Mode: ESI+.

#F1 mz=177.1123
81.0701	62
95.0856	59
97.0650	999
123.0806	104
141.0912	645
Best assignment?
Likely formula C8H16O4 ([M+H]+, ion C8H17O4+). Retention time: 0.5 min.
Possible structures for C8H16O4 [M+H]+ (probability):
- CC(O)C1(O)CCC(O)OC1C (in silico) (0.08)
- 2,3-Dihydropyrenophorolic acid, CC(O)CCC(O)CCC(=O)O (0.04)
- something else (0.88)
Peak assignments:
- 81.0701 C6H9+ loss of C2H8O4
- 95.0856 C7H11+ loss of CH6O4
- 97.0650 C6H9O+ loss of C2H8O3
- 123.0806 C8H11O+ loss of 3 H2O
- 141.0912 C8H13O2+ loss of 2 H2O

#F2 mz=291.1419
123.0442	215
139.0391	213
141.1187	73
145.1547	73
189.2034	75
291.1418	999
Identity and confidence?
Likely formula C11H24O7 ([M+Na]+, ion C11H24NaO7+). Likely class: Glycerolipids. This ion alone may not settle the call. Retention time: 0.6 min.
Peak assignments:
- 123.0442 C7H7O2+
- 139.0391 C7H7O3+
- 291.1418 C11H24NaO7+ precursor

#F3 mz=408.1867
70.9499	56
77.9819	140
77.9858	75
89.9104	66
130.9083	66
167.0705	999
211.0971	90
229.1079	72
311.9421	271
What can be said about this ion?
Likely formula C17H26O10 ([M+NH4]+, ion C17H30NO10+). Retention time: 0.7 min.
Possible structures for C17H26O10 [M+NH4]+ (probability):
- COc1cc(CC(O)CO)cc(OC)c1OC1OC(CO)C(O)C(O)C1O (0.22)
- Todatriol glucoside, COc1cc(CC(O)COC2OC(CO)C(O)C(O)C2O)cc(O)c1OC (0.13)
- something else (0.65)
Peak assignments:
- 167.0705 C9H11O3+
- 211.0971 C11H15O4+
- 229.1079 C11H17O5+

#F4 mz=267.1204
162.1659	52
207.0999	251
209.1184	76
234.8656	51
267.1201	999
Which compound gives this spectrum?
Ion formula C12H20NaO5+; adduct and structure open. Retention time: 0.9 min.
Peak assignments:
- 207.0999 C10H16NaO3+ loss of C2H4O2
- 209.1184 C12H17O3+ loss of H3NaO2
- 267.1201 C12H20NaO5+ precursor

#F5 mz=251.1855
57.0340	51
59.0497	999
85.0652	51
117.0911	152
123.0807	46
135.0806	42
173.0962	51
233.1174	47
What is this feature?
Likely formula C12H26O5 ([M+H]+, ion C12H27O5+). Likely class: Organooxygen compounds. Retention time: 2.7 min.
Possible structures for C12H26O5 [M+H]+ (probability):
- Tetrapropylene glycol, CC(O)COC(C)COC(C)COC(C)CO (0.48)
- CC(O)COCC(C)OC(C)COCC(C)O (0.05)
- 1-[2-[2-(2-hydroxypropoxy)propoxy]propoxy]propan-2-ol, CC(O)COCC(C)OCC(C)OCC(C)O (0.04)
- CC(O)COC(C)COCC(C)OCC(C)O (0.04)
- something else (0.39)
Peak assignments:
- 57.0340 C3H5O+
- 59.0497 C3H7O+
- 85.0652 C5H9O+
- 117.0911 C6H13O2+
- 123.0807 C8H11O+
- 135.0806 C9H11O+

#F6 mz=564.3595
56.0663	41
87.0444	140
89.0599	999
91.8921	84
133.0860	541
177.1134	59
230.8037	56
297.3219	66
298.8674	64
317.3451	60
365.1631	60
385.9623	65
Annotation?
Ion formula C24H54NO13+; adduct and structure open. This ion alone may not settle the call. Retention time: 2.7 min.
Peak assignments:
- 87.0444 C4H7O2+
- 89.0599 C4H9O2+
- 133.0860 C6H13O3+

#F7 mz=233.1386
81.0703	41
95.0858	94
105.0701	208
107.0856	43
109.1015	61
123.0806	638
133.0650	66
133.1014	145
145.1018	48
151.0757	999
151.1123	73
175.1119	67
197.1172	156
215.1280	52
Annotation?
Likely formula C11H20O5 ([M+H]+, ion C11H21O5+). Retention time: 2.9 min.
Peak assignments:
- 81.0703 C6H9+
- 95.0858 C7H11+
- 105.0701 C8H9+
- 107.0856 C8H11+
- 109.1015 C8H13+
- 123.0806 C8H11O+
- 133.0650 C9H9O+
- 133.1014 C10H13+
- 151.0757 C9H11O2+ loss of C2H10O3
- 151.1123 C10H15O+ loss of CH6O4
- 197.1172 C11H17O3+ loss of 2 H2O
- 215.1280 C11H19O4+ loss of H2O

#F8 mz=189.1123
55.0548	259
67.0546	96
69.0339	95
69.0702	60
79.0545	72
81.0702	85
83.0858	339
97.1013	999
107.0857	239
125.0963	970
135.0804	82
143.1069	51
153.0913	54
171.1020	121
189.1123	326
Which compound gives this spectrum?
Likely formula C9H16O4 ([M+H]+, ion C9H17O4+). Likely class: Fatty Acyls. Retention time: 3.0 min.
Possible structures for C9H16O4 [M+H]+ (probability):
- Azelaic acid, O=C(O)CCCCCCCC(=O)O (0.26)
- 3-ethylheptanedioic acid, CCC(CCCC(=O)O)CC(=O)O (0.03)
- 3,4-dimethylheptanedioic acid, CC(CCC(=O)O)C(C)CC(=O)O (0.03)
- something else (0.68)
Peak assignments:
- 55.0548 C4H7+
- 67.0546 C5H7+
- 69.0339 C4H5O+
- 69.0702 C5H9+
- 79.0545 C6H7+
- 81.0702 C6H9+
- 83.0858 C6H11+
- 97.1013 C7H13+ loss of C2H4O4
- 107.0857 C8H11+ loss of CH6O4
- 125.0963 C8H13O+ loss of CH2O2 + H2O
- 135.0804 C9H11O+ loss of 3 H2O
- 143.1069 C8H15O2+ loss of CH2O2
- 153.0913 C9H13O2+ loss of 2 H2O
- 171.1020 C9H15O3+ loss of H2O
- 189.1123 C9H17O4+ precursor

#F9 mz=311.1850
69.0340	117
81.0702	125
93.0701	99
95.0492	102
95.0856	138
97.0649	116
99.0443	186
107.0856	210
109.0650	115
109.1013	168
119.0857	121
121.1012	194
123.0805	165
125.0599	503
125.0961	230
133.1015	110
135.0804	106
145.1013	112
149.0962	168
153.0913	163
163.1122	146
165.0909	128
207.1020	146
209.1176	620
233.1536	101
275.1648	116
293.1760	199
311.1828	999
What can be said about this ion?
No annotation. Retention time: 3.0 min.

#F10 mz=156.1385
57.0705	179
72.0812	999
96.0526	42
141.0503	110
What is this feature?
Ion formula C9H18NO+; adduct and structure open. Retention time: 3.1 min.
Possible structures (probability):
- Imagabalin, CCCC(C)CC(N)CC(=O)O as [M+H-H2O]+ (0.30)
- 3-methyl-N-(2-methylprop-2-enyl)butanamide, C=C(C)CNC(=O)CC(C)C as [M+H]+ (0.09)
- something else (0.61)
Peak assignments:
- 57.0705 C4H9+ loss of C5H9NO
- 72.0812 C4H10N+ loss of C5H8O

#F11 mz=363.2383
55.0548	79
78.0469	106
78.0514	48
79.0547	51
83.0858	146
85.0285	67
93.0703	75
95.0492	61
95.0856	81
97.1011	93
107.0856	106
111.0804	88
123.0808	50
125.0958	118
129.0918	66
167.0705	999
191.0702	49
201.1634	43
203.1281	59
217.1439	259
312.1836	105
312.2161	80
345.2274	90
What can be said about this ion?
Likely formula C18H34O7 ([M+H]+, ion C18H35O7+). Retention time: 3.5 min.
Peak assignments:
- 55.0548 C4H7+
- 78.0469 C6H6+•
- 79.0547 C6H7+
- 83.0858 C6H11+
- 85.0285 C4H5O2+
- 93.0703 C7H9+
- 95.0492 C6H7O+
- 95.0856 C7H11+
- 97.1011 C7H13+
- 107.0856 C8H11+
- 111.0804 C7H11O+
- 123.0808 C8H11O+
- 125.0958 C8H13O+
- 129.0918 C7H13O2+
- 167.0705 C9H11O3+
- 191.0702 C11H11O3+
- 201.1634 C15H21+
- 203.1281 C10H19O4+
- 217.1439 C11H21O4+
- 345.2274 C18H33O6+ loss of H2O

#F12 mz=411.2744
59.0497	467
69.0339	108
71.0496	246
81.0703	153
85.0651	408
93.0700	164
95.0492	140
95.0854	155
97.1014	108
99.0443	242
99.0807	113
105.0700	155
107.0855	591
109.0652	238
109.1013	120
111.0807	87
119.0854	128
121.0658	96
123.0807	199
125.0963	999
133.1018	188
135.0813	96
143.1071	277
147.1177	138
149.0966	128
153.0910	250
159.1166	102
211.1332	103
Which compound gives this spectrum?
Ion formula C23H39O6+; adduct and structure open. Retention time: 3.7 min.
Peak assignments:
- 59.0497 C3H7O+
- 69.0339 C4H5O+
- 71.0496 C4H7O+
- 81.0703 C6H9+
- 85.0651 C5H9O+
- 93.0700 C7H9+
- 95.0492 C6H7O+
- 95.0854 C7H11+
- 97.1014 C7H13+
- 99.0443 C5H7O2+
- 99.0807 C6H11O+
- 105.0700 C8H9+
- 107.0855 C8H11+
- 109.0652 C7H9O+
- 109.1013 C8H13+
- 111.0807 C7H11O+
- 119.0854 C9H11+
- 121.0658 C8H9O+
- 123.0807 C8H11O+
- 125.0963 C8H13O+
- 133.1018 C10H13+
- 135.0813 C9H11O+
- 143.1071 C8H15O2+
- 147.1177 C11H15+
- 149.0966 C10H13O+
- 153.0910 C9H13O2+
- 159.1166 C12H15+
- 211.1332 C12H19O3+

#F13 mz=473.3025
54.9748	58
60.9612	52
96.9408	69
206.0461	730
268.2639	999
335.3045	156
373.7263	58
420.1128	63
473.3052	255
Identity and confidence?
No confident match or formula. Retention time: 4.6 min.

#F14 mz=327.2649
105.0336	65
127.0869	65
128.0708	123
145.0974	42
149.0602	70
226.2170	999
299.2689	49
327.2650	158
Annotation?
Likely formula C18H34N2O3 ([M+H]+, ion C18H35N2O3+). Retention time: 4.9 min.
Peak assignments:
- 105.0336 C7H5O+
- 127.0869 C6H11N2O+
- 128.0708 C6H10NO2+
- 145.0974 C6H13N2O2+
- 149.0602 C9H9O2+
- 226.2170 C14H28NO+
- 299.2689 C17H35N2O2+ loss of CO
- 327.2650 C18H35N2O3+ precursor

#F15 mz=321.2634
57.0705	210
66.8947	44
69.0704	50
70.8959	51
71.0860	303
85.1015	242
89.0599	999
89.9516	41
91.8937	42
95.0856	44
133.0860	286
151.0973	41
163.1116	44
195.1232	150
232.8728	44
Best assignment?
Likely formula C17H36O5 ([M+H]+, ion C17H37O5+). Likely class: Organooxygen compounds. Retention time: 5.0 min.
Possible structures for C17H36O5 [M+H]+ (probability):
- 2-[2-[2-(2-nonoxyethoxy)ethoxy]ethoxy]ethanol, CCCCCCCCCOCCOCCOCCOCCO (0.30)
- 2-[2-[2-[2-(7-methyloctoxy)ethoxy]ethoxy]ethoxy]ethanol, CC(C)CCCCCCOCCOCCOCCOCCO (0.04)
- something else (0.66)
Peak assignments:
- 57.0705 C4H9+
- 69.0704 C5H9+
- 71.0860 C5H11+
- 85.1015 C6H13+
- 95.0856 C7H11+
- 151.0973 C6H15O4+
- 163.1116 C11H15O+
- 195.1232 C8H19O5+

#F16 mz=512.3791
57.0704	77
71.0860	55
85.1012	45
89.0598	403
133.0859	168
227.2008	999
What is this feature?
Likely formula C25H50O9 ([M+NH4]+, ion C25H54NO9+). Retention time: 5.2 min.
Peak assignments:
- 57.0704 C4H9+
- 71.0860 C5H11+
- 85.1012 C6H13+
- 89.0598 C4H9O2+
- 133.0859 C6H13O3+
- 227.2008 C14H27O2+

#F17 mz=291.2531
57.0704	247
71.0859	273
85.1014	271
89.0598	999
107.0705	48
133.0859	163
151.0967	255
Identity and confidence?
Ion formula C16H35O4+; adduct and structure open. Likely class: Organooxygen compounds. Retention time: 5.3 min.
Peak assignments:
- 57.0704 C4H9+
- 71.0859 C5H11+
- 85.1014 C6H13+
- 107.0705 C4H11O3+
- 151.0967 C6H15O4+

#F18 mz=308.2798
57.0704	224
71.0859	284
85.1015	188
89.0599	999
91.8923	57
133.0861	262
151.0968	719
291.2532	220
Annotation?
Likely formula C16H34O4 ([M+NH4]+, ion C16H38NO4+). Likely class: Organooxygen compounds. Retention time: 5.3 min.
Possible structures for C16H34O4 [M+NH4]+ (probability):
- 2-[2-(2-decoxyethoxy)ethoxy]ethanol, CCCCCCCCCCOCCOCCOCCO (0.49)
- 2-[2-[2-(8-methylnonoxy)ethoxy]ethoxy]ethanol, CC(C)CCCCCCCOCCOCCOCCO (0.14)
- 2-[2-[2-(3-methylnonoxy)ethoxy]ethoxy]ethanol, CCCCCCC(C)CCOCCOCCOCCO (0.06)
- 2-[2-[2-(7-methylnonoxy)ethoxy]ethoxy]ethanol, CCC(C)CCCCCCOCCOCCOCCO (0.04)
- something else (0.27)
Peak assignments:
- 57.0704 C4H9+
- 71.0859 C5H11+
- 85.1015 C6H13+
- 151.0968 C6H15O4+
- 291.2532 C16H35O4+ loss of NH3

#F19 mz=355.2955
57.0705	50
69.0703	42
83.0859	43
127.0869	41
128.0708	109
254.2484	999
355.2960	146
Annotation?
Likely formula C20H38N2O3 ([M+H]+, ion C20H39N2O3+). Retention time: 5.5 min.
Peak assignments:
- 57.0705 C4H9+
- 69.0703 C5H9+
- 83.0859 C6H11+
- 127.0869 C6H11N2O+
- 128.0708 C6H10NO2+
- 254.2484 C16H32NO+
- 355.2960 C20H39N2O3+ precursor

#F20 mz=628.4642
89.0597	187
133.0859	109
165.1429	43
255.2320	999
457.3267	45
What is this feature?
Likely formula C31H62O11 ([M+NH4]+, ion C31H66NO11+). Retention time: 5.8 min.
Possible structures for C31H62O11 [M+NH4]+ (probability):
- CCCCCCCCCCCCCC(=O)OCCOCCOCCOCC(O)COCCOCCOCCOCCO (in silico) (0.07)
- CCCCCCCCCCCCCC(=O)OCCOCCOCCOCCOCC(O)COCCOCCOCCO (in silico) (0.06)
- something else (0.87)
Peak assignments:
- 89.0597 C4H9O2+
- 133.0859 C6H13O3+
- 255.2320 C16H31O2+

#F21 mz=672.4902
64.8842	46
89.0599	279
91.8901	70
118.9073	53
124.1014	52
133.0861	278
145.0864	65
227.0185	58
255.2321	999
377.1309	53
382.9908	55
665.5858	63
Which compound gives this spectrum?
Likely formula C33H66O12 ([M+NH4]+, ion C33H70NO12+). Retention time: 5.8 min.
Possible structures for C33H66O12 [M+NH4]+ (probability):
- CCCCCCCCCCCCCC(=O)OCCOCCOCCOCCOCC(O)COCCOCCOCCOCCO (in silico) (0.08)
- CCCCCCCCCCCCCC(=O)OCCOCCOCCOCCOCCOCC(O)COCCOCCOCCO (in silico) (0.04)
- something else (0.88)
Peak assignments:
- 89.0599 C4H9O2+
- 133.0861 C6H13O3+
- 145.0864 C7H13O3+
- 227.0185 C9H7O7+
- 255.2321 C16H31O2+

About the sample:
Source: Homo sapiens
MS platform: Q Exactive
Material: skin swab
Dataset: Pharm vs Control Skin study
Accession: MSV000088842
